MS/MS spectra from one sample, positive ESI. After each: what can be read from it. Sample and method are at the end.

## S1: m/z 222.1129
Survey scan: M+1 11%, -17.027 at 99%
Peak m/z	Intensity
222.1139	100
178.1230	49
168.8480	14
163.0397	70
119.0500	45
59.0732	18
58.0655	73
Composition C12H16NO3+; not identified further. RT = 3.2 min Energy setting: 30.
Chance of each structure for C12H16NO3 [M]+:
- C[N+](C)(C)CC(=O)c1ccc(C(=O)O)cc1 (in silico) 0.09
- C[N+](C)(C)C(C(=O)O)C(=O)c1ccccc1 (in silico) 0.07
- not listed 0.84
Peak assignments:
- 222.1139 C12H16NO3+ (precursor)
- 178.1230 C11H16NO+ (loss of CO2)
- 163.0397 C9H7O3+ (loss of C3H9N)
- 119.0500 C8H7O+
- 58.0655 C3H8N+

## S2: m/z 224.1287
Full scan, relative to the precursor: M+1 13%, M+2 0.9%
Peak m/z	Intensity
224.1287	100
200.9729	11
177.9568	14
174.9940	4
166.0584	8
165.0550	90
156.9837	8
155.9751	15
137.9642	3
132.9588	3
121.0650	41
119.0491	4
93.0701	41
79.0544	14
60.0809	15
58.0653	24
Composition C12H18NO3+; not identified further. RT = 3.2 min Energy setting: 30.
Peak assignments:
- 224.1287 C12H18NO3+ (precursor)
- 165.0550 C9H9O3+ (loss of C3H9N)
- 121.0650 C8H9O+
- 119.0491 C8H7O+
- 93.0701 C7H9+
- 79.0544 C6H7+
- 60.0809 C3H10N+
- 58.0653 C3H8N+

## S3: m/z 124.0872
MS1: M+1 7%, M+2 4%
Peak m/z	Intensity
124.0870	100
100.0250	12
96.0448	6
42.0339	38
Composition C6H10N3+; not identified further. RT = 3.2 min Energy setting: 30.
Peak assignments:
- 124.0870 C6H10N3+ (precursor)
- 42.0339 C2H4N+ (loss of C4H6N2)

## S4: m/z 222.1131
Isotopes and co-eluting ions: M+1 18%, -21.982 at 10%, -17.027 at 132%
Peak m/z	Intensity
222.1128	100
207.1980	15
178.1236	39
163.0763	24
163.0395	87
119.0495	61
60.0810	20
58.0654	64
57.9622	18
Composition C12H16NO3+; not identified further. RT = 3.3 min Energy setting: 30.
Peak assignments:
- 222.1128 C12H16NO3+ (precursor)
- 178.1236 C11H16NO+ (loss of CO2)
- 163.0763 C10H11O2+ (loss of C2H5NO)
- 163.0395 C9H7O3+ (loss of C3H9N)
- 119.0495 C8H7O+
- 60.0810 C3H10N+
- 58.0654 C3H8N+

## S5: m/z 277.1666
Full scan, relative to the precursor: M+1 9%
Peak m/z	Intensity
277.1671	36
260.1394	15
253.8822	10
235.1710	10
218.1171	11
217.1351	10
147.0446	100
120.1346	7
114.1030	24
Coumaroyl agmatine, NC(N)=NCCCCNC(=O)C=Cc1ccc(O)cc1 or a close isomer (C14H20N4O2, [M+H]+). Class: Cinnamic acids and derivatives. RT = 3.2 min Energy setting: 30.
Chance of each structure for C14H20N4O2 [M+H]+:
- Coumaroyl agmatine, NC(N)=NCCCCNC(=O)C=Cc1ccc(O)cc1 0.45
- not listed 0.55
Peak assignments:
- 277.1671 C14H21N4O2+ (precursor)
- 260.1394 C14H18N3O2+ (loss of NH3)
- 218.1171 C11H14N4O+•
- 147.0446 C9H7O2+
- 114.1030 C5H12N3+

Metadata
Mass spectrometer: Thermo Orbitrap Exploris 120
Strain: isolate DR1
Group: thermophile
Method: positive ion mode
Treatment: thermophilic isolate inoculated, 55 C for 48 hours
Material: sterilized milk culture
This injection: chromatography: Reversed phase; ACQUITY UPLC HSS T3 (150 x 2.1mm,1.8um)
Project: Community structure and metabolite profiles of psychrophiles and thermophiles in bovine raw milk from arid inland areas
